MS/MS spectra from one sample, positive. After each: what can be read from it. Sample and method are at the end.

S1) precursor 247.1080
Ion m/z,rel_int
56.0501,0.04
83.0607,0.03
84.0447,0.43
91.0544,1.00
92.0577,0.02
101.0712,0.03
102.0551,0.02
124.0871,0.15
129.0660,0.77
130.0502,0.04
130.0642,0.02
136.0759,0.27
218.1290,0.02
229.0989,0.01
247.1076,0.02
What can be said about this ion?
Antineoplaston A10, C13H14N2O3, [M+H]+, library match (level 2). SMILES O=C1CCC(NC(=O)Cc2ccccc2)C(=O)N1. Belongs to Carboxylic acids and derivatives. It comes off at 296 s.
Peaks:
56.0501: C3H6N+
83.0607: C4H7N2+
84.0447: C4H6NO+
91.0544: C7H7+ benzyl/tropylium
101.0712: C4H9N2O+
129.0660: C5H9N2O2+ (*NC1CCC(=O)NC1=O)
136.0759: C8H10NO+ (*NC(=O)Cc1ccccc1)
247.1076: C13H15N2O3+ (precursor)

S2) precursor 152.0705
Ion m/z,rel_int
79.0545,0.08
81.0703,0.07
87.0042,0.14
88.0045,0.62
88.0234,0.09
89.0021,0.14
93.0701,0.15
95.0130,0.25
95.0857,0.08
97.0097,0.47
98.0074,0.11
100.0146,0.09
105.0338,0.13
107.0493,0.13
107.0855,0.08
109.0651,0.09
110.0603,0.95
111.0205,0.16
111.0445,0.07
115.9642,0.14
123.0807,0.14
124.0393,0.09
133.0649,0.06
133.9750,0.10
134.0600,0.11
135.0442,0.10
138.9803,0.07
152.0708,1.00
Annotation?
Likely formula C8H9NO2 ([M+H]+, ion C8H10NO2+). It comes off at 298 s.
Possible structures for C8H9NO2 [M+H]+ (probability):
35% Acetaminophen, CC(=O)Nc1ccc(O)cc1
4% 2-Acetamidophenol, CC(=O)Nc1ccccc1O
61% none of these
Peaks:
79.0545: C6H7+ (loss of C2H3NO2)
81.0703: C6H9+ (loss of C2HNO2)
93.0701: C7H9+ (loss of CHNO2)
95.0130: C5H3O2+ (loss of C3H7N)
105.0338: C7H5O+ (loss of CH5NO)
107.0493: C7H7O+ (loss of CH3NO)
109.0651: C7H9O+ (loss of HNCO)
110.0603: C6H8NO+ (loss of C2H2O)
111.0445: C6H7O2+ (loss of C2H3N)
124.0393: C6H6NO2+ (loss of C2H4)
134.0600: C8H8NO+ (loss of H2O)
135.0442: C8H7O2+ (loss of NH3)
152.0708: C8H10NO2+ (precursor)

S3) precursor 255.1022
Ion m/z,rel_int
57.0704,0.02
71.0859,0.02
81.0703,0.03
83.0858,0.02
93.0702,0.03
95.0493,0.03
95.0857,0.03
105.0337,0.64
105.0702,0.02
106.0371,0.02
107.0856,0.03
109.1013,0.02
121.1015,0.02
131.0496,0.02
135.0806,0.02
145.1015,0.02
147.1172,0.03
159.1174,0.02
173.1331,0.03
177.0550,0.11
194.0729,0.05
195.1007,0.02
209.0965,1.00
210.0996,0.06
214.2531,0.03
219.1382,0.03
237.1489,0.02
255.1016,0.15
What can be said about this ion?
Formula C16H14O3, ion [M+H]+. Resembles Ketoprofen (CC(C(=O)O)c1cccc(C(=O)c2ccccc2)c1) but not peak for peak; possibly an isomer. Compound class: Benzenoids > Benzene and substituted derivatives. It comes off at 298 s.
Peaks:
105.0337: C7H5O+
131.0496: C9H7O+
177.0550: C10H9O3+ (loss of C6H6)
209.0965: C15H13O+ (loss of CH2O2)
255.1016: C16H15O3+ (precursor)

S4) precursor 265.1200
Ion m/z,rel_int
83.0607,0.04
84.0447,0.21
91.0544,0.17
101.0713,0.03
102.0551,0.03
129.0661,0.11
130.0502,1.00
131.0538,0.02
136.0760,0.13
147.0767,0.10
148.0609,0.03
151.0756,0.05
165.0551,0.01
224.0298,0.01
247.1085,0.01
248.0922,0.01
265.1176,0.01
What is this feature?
[M+H]+ of Phenylacetylglutamine (C13H16N2O4); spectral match. NC(=O)CCC(NC(=O)Cc1ccccc1)C(=O)O. Class: Carboxylic acids and derivatives. It comes off at 300 s.
Peaks:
83.0607: C4H7N2+
84.0447: C4H6NO+
91.0544: C7H7+ benzyl/tropylium
101.0713: C4H9N2O+
102.0551: C4H8NO2+
129.0661: C5H9N2O2+
130.0502: C5H8NO3+ (*C(CCC(N)=O)C(=O)O)
136.0760: C8H10NO+ (*NC(=O)Cc1ccccc1)
147.0767: C5H11N2O3+ (*NC(CCC(N)=O)C(=O)O)
247.1085: C13H15N2O3+ (loss of H2O)
248.0922: C13H14NO4+ (loss of NH3)
265.1176: C13H17N2O4+ (precursor)

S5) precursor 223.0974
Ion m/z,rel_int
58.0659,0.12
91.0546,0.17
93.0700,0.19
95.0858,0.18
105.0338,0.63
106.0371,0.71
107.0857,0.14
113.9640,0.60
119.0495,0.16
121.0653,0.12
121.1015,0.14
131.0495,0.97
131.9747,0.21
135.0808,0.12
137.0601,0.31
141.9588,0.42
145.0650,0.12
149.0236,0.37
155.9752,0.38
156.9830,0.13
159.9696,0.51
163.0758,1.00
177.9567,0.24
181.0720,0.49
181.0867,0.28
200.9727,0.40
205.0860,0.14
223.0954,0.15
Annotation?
The ion is C12H15O4+. May be an in-source fragment. It comes off at 300 s.
Peaks:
91.0546: C7H7+
93.0700: C7H9+
95.0858: C7H11+
105.0338: C7H5O+
107.0857: C8H11+
119.0495: C8H7O+
121.0653: C8H9O+
121.1015: C9H13+
131.0495: C9H7O+ (loss of C3H8O3)
135.0808: C9H11O+ (loss of C3H4O3)
137.0601: C8H9O2+ (loss of C4H6O2)
145.0650: C10H9O+ (loss of C2H6O3)
149.0236: C8H5O3+ (loss of C4H10O)
163.0758: C10H11O2+ (loss of C2H4O2)
181.0867: C10H13O3+ (loss of C2H2O)
205.0860: C12H13O3+ (loss of H2O)
223.0954: C12H15O4+ (precursor)

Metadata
Species: Homo sapiens
Acquired on: Q Exactive
Study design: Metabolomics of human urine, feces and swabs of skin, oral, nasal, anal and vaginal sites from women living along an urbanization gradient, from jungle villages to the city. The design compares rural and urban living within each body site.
Clinical group: healthy
Material: urine
Method: C18 positive ESI, Q Exactive
Extract: methanol
Project: Amerindians UrbanizationGradient
Tags: feces, urine, skin, urban
Repository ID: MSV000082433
